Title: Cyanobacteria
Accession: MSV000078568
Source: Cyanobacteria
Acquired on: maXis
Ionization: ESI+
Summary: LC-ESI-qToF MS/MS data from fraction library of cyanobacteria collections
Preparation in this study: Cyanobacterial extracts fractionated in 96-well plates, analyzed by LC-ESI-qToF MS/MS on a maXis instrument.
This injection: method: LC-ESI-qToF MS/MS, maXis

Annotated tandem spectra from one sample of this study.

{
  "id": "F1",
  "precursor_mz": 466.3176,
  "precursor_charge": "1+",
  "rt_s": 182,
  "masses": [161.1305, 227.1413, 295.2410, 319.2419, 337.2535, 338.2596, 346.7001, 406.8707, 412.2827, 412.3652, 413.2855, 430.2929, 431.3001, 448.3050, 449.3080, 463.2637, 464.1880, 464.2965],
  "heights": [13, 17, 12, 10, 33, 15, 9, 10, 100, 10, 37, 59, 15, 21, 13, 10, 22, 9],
  "label": ["C12H17+", "C16H19O+", "", "C24H31+", "C24H33O+", "", "", "", "C26H38NO3+", "", "", "C26H40NO4+", "", "C26H42NO5+", "", "", "", ""]
}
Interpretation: The ion is C26H44NO6+. Class: Steroids and steroid derivatives. (p = 1.00)

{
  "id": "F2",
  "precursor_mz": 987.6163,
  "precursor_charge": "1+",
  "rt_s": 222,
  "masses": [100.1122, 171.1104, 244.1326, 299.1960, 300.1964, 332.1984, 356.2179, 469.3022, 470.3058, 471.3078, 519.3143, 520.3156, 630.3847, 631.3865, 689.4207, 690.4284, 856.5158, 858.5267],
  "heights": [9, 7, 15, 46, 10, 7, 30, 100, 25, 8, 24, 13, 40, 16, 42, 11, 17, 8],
  "label": ["C6H14N+", "", "", "", "", "", "", "", "", "", "", "", "", "", "", "", "", ""]
}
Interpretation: Likely formula C50H82N8O12 ([M+H]+, ion C50H83N8O12+). Class: Carboxylic acids and derivatives. (p = 0.95)

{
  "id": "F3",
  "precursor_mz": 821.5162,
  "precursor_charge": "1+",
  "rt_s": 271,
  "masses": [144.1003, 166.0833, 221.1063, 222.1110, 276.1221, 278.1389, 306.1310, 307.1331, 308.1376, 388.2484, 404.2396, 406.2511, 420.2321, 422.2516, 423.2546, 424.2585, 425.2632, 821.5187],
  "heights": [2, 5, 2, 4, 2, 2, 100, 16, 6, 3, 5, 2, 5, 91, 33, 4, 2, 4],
  "label": ["", "C7H13NNaO2+", "", "", "", "", "", "", "", "", "", "", "", "", "", "", "", "C42H74N2NaO12+ precursor"]
}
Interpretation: The ion is C42H74N2NaO12+. Class: Carboxylic acids and derivatives. (p = 0.96)

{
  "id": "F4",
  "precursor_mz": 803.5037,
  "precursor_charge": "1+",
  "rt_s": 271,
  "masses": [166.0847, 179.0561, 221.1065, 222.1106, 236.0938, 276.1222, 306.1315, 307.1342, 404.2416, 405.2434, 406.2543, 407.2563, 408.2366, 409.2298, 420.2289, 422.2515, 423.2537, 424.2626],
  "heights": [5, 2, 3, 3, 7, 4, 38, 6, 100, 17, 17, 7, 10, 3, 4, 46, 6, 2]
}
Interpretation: The ion is C42H72N2NaO11+. This ion alone may not settle the call. (p = 0.91)

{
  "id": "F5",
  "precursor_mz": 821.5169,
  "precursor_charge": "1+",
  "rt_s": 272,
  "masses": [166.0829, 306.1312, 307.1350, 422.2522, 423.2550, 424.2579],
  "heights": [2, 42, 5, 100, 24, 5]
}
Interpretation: The ion is C42H74N2NaO12+. Class: Carboxylic acids and derivatives. (p = 0.96)

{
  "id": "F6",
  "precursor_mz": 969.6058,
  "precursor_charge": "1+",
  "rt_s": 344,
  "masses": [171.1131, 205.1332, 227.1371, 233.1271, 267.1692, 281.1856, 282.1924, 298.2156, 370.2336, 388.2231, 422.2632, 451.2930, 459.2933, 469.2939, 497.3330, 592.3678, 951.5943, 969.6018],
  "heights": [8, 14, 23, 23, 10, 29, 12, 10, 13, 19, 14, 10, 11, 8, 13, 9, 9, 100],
  "label": ["C8H15N2O2+", "C12H17N2O+", "", "", "", "", "", "", "", "", "", "", "", "", "", "", "C50H79N8O10+", "C50H81N8O11+ precursor"]
}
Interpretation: Likely formula C50H80N8O11 ([M+H]+, ion C50H81N8O11+). Class: Peptidomimetics. (p = 0.94)
